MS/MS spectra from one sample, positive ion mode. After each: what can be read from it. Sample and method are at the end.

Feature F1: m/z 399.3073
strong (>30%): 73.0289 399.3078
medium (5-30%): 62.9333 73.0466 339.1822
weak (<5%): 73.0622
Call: C21H44NaO5+; most likely C21H44O5 as [M+Na]+. No structure assigned. This ion alone may not settle the call. RT = 4.2 min.
Assigned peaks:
73.0289 C3H5O2+
399.3078 C21H44NaO5+ precursor

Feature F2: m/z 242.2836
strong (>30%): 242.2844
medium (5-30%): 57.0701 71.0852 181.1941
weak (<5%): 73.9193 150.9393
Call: The ion is C16H36N+. RT = 4.2 min.
Assigned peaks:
57.0701 C4H9+ loss of C12H27N
71.0852 C5H11+ loss of C11H25N
242.2844 C16H36N+ precursor

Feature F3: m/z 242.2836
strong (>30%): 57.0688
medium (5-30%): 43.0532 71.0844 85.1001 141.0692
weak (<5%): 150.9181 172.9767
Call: The ion is C16H36N+. Class: Organonitrogen compounds. RT = 4.2 min.
Assigned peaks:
43.0532 C3H7+ loss of C13H29N
57.0688 C4H9+ loss of C12H27N
71.0844 C5H11+ loss of C11H25N
85.1001 C6H13+ loss of C10H23N

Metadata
Organism or sample type: Thapsia garganica
Preparation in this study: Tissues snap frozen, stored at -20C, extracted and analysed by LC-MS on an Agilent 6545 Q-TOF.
Study: Thapsia Chemical Defense
MassIVE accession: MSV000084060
